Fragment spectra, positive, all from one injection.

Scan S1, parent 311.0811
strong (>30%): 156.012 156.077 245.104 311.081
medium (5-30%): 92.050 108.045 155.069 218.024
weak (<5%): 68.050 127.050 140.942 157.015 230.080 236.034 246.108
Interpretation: Neutral formula C12H14N4O4S ([M+H]+); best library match Sulfadimethoxine, SMILES COc1cc(NS(=O)(=O)c2ccc(N)cc2)nc(OC)n1. Observed at 3.4 min.
Fragment ions: m/z 92.050 C6H6N+ | m/z 108.045 C6H6NO+ | m/z 156.012 C6H6NO2S+ (loss of C6H9N3O2) | m/z 156.077 C6H10N3O2+ (loss of C6H5NO2S) | m/z 218.024 C6H8N3O4S+ (loss of C6H7N) | m/z 245.104 C12H13N4O2+ (loss of H2O2S) | m/z 311.081 C12H15N4O4S+ precursor

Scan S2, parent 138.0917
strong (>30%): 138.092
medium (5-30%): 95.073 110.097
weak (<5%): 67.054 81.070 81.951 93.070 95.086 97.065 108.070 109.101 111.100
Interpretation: Likely formula C8H11NO ([M+H]+, ion C8H12NO+). (p = 0.91). Observed at 3.4 min.
Fragment ions: m/z 67.054 C5H7+ (loss of C3H5NO) | m/z 81.070 C6H9+ (loss of C2H3NO) | m/z 93.070 C7H9+ (loss of CH3NO) | m/z 95.086 C7H11+ (loss of HNCO) | m/z 97.065 C6H9O+ (loss of C2H3N) | m/z 110.097 C7H12N+ (loss of CO) | m/z 138.092 C8H12NO+ precursor
Ranked candidates for C8H11NO [M+H]+: 3,4,5-trimethyl-1H-pyrrole-2-carbaldehyde, Cc1[nH]c(C=O)c(C)c1C (11%) | other (89%)

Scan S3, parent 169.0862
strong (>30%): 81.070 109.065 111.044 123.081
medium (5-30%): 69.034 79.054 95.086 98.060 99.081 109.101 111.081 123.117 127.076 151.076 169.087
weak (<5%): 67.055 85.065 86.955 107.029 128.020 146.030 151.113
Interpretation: Composition C9H13O3+; not identified further. (p = 1.00). Observed at 3.4 min.
Fragment ions: m/z 69.034 C4H5O+ (loss of C5H8O2) | m/z 79.054 C6H7+ (loss of C3H6O3) | m/z 81.070 C6H9+ (loss of C3H4O3) | m/z 95.086 C7H11+ (loss of C2H2O3) | m/z 99.081 C6H11O+ (loss of C3H2O2) | m/z 109.065 C7H9O+ (loss of C2H4O2) | m/z 111.044 C6H7O2+ (loss of C3H6O) | m/z 111.081 C7H11O+ (loss of C2H2O2) | m/z 123.081 C8H11O+ (loss of CH2O2) | m/z 127.076 C7H11O2+ (loss of C2H2O) | m/z 151.076 C9H11O2+ (loss of H2O) | m/z 169.087 C9H13O3+ precursor

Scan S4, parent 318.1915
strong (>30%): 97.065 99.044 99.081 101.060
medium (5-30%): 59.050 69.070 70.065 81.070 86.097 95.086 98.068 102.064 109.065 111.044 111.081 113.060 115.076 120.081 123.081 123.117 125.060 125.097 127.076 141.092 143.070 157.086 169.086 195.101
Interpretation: Composition C15H28NO6+; not identified further. (p = 0.99). Observed at 3.5 min.
Fragment ions: m/z 59.050 C3H7O+ | m/z 69.070 C5H9+ | m/z 81.070 C6H9+ | m/z 95.086 C7H11+ | m/z 97.065 C6H9O+ | m/z 99.044 C5H7O2+ | m/z 99.081 C6H11O+ | m/z 101.060 C5H9O2+ | m/z 109.065 C7H9O+ | m/z 111.044 C6H7O2+ | m/z 111.081 C7H11O+ | m/z 113.060 C6H9O2+ | m/z 115.076 C6H11O2+ | m/z 123.081 C8H11O+ (loss of C7H17NO5) | m/z 123.117 C9H15+ (loss of C6H13NO6) | m/z 125.060 C7H9O2+ (loss of C8H19NO4) | m/z 125.097 C8H13O+ (loss of C7H15NO5) | m/z 127.076 C7H11O2+ (loss of C8H17NO4) | m/z 141.092 C8H13O2+ (loss of C7H15NO4) | m/z 143.070 C7H11O3+ (loss of C8H17NO3) | m/z 157.086 C8H13O3+ (loss of C7H15NO3) | m/z 169.086 C9H13O3+ (loss of C6H15NO3)

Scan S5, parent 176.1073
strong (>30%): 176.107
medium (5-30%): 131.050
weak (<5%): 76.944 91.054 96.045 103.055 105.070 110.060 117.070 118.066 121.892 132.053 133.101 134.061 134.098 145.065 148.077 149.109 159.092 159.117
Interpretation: Likely formula C11H13NO ([M+H]+, ion C11H14NO+). (p = 0.91). Observed at 3.5 min.
Fragment ions: m/z 91.054 C7H7+ (loss of C4H7NO) | m/z 96.045 C5H6NO+ (loss of C6H8) | m/z 103.055 C8H7+ (loss of C3H7NO) | m/z 105.070 C8H9+ (loss of C3H5NO) | m/z 110.060 C6H8NO+ (loss of C5H6) | m/z 117.070 C9H9+ (loss of C2H5NO) | m/z 118.066 C8H8N+ (loss of C3H6O) | m/z 131.050 C9H7O+ (loss of C2H7N) | m/z 133.101 C10H13+ (loss of HNCO) | m/z 134.061 C8H8NO+ (loss of C3H6) | m/z 134.098 C9H12N+ (loss of C2H2O) | m/z 145.065 C10H9O+ (loss of CH5N) | m/z 176.107 C11H14NO+ precursor
Ranked candidates for C11H13NO [M+H]+: 5-APB, CC(N)Cc1ccc2occc2c1 (14%) | other (86%)

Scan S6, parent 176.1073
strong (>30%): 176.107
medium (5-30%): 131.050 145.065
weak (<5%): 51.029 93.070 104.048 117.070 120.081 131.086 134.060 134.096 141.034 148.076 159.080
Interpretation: Composition C11H14NO+; not identified further. (p = 1.00). Observed at 3.5 min.
Fragment ions: m/z 93.070 C7H9+ (loss of C4H5NO) | m/z 117.070 C9H9+ (loss of C2H5NO) | m/z 120.081 C8H10N+ (loss of C3H4O) | m/z 131.050 C9H7O+ (loss of C2H7N) | m/z 131.086 C10H11+ (loss of CH3NO) | m/z 134.060 C8H8NO+ (loss of C3H6) | m/z 134.096 C9H12N+ (loss of C2H2O) | m/z 145.065 C10H9O+ (loss of CH5N) | m/z 148.076 C9H10NO+ (loss of C2H4) | m/z 159.080 C11H11O+ (loss of NH3) | m/z 176.107 C11H14NO+ precursor

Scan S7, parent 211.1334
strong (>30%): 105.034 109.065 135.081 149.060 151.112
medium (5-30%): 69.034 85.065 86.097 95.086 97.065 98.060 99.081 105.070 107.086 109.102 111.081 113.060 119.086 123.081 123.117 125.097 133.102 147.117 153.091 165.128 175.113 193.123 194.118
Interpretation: Precursor ion composition C12H19O3+; no structure assigned. Observed at 3.5 min.
Fragment ions: m/z 69.034 C4H5O+ (loss of C8H14O2) | m/z 85.065 C5H9O+ (loss of C7H10O2) | m/z 95.086 C7H11+ (loss of C5H8O3) | m/z 97.065 C6H9O+ (loss of C6H10O2) | m/z 99.081 C6H11O+ (loss of C6H8O2) | m/z 105.034 C7H5O+ (loss of C5H14O2) | m/z 105.070 C8H9+ (loss of C4H10O3) | m/z 107.086 C8H11+ (loss of C4H8O3) | m/z 109.065 C7H9O+ (loss of C5H10O2) | m/z 109.102 C8H13+ (loss of C4H6O3) | m/z 111.081 C7H11O+ (loss of C5H8O2) | m/z 113.060 C6H9O2+ (loss of C6H10O) | m/z 119.086 C9H11+ (loss of C3H8O3) | m/z 123.081 C8H11O+ (loss of C4H8O2) | m/z 123.117 C9H15+ (loss of C3H4O3) | m/z 125.097 C8H13O+ (loss of C4H6O2) | m/z 133.102 C10H13+ (loss of C2H6O3) | m/z 135.081 C9H11O+ (loss of C3H8O2) | m/z 147.117 C11H15+ (loss of CH2O2 + H2O) | m/z 149.060 C9H9O2+ (loss of C3H10O) | m/z 151.112 C10H15O+ (loss of C2H4O2) | m/z 153.091 C9H13O2+ (loss of C3H6O) | m/z 165.128 C11H17O+ (loss of CH2O2) | m/z 175.113 C12H15O+ (loss of 2 H2O) | m/z 193.123 C12H17O2+ (loss of H2O)

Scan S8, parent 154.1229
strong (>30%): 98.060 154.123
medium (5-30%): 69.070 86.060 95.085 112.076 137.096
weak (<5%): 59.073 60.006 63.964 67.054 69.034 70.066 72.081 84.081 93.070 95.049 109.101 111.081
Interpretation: Composition C9H16NO+; not identified further. (p = 1.00). Observed at 3.5 min.
Fragment ions: m/z 69.070 C5H9+ (loss of C4H7NO) | m/z 70.066 C4H8N+ (loss of C5H8O) | m/z 84.081 C5H10N+ (loss of C4H6O) | m/z 86.060 C4H8NO+ (loss of C5H8) | m/z 93.070 C7H9+ (loss of C2H7NO) | m/z 95.085 C7H11+ (loss of C2H5NO) | m/z 98.060 C5H8NO+ (loss of C4H8) | m/z 109.101 C8H13+ (loss of CH3NO) | m/z 111.081 C7H11O+ (loss of C2H5N) | m/z 112.076 C6H10NO+ (loss of C3H6) | m/z 137.096 C9H13O+ (loss of NH3) | m/z 154.123 C9H16NO+ precursor

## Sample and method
Organism or sample type: Homo sapiens
Acquired on: Q Exactive
Method: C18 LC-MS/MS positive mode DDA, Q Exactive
Treatment: peroxymonosulfate bleaching
Material: tooth crown (enamel and dentin)
Project: phase 3 300 human teeth samples
MassIVE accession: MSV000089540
